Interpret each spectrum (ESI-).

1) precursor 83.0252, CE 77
83.0253	100	precursor
41.0146	32
40.0067	7
68.0014	7	C2N2O-•
Interpretation: Ion C3H3N2O-, likely [M-H]- of C3H4N2O; structure open. Retention time: 332 s.
Possible structures for C3H4N2O [M-H]- (probability): N-cyanoacetamide, CC(=O)NC#N (43%) | none of these (57%)

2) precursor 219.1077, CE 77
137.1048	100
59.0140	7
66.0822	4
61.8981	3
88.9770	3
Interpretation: Not annotated. Retention time: 333 s.

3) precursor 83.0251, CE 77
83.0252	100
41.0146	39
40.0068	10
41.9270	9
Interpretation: Composition C3H3N2O-; not identified further. Retention time: 335 s.
Possible structures for C3H4N2O [M-H]- (probability): 1,3-Dihydroimidazol-2-one, O=c1[nH]cc[nH]1 (11%) | none of these (89%)

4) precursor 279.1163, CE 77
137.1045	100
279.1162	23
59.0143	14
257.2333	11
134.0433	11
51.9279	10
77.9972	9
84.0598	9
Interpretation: No annotation. Retention time: 337 s.

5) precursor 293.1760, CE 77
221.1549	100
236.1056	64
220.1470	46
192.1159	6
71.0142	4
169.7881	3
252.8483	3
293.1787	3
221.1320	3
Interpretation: Not annotated. Retention time: 341 s.

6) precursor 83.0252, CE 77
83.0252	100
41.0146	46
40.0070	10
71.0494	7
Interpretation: Composition C3H3N2O-; not identified further. Retention time: 343 s.
Possible structures for C3H4N2O [M-H]- (probability): 1,3-Dihydroimidazol-2-one, O=c1[nH]cc[nH]1 (22%) | Cyanoacetamide, N#CCC(N)=O (3%) | none of these (75%)

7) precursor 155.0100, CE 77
111.0202	100	C4H3N2O2-
41.9986	22	CNO-
87.9740	3
108.8670	3
43.0235	3
Interpretation: Ion C5H3N2O4-, likely [M-H]- of C5H4N2O4; structure open. Retention time: 343 s.
Possible structures for C5H4N2O4 [M-H]- (probability): Orotic acid, O=C(O)c1cc(O)nc(O)n1 (36%) | none of these (64%)

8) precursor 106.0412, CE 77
106.0413	100	precursor
41.0147	55
59.9967	24
65.0147	15	C3HN2-
Interpretation: Ion C5H4N3-, likely [M-H]- of C5H5N3; structure open. Retention time: 344 s.

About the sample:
Source: Escherichia coli
MS platform: Thermo Orbitrap Exploris 240
Material: bacterial cell pellet
Strain: clinical isolate
Dose: 4x MIC
Time: 0 h
Study: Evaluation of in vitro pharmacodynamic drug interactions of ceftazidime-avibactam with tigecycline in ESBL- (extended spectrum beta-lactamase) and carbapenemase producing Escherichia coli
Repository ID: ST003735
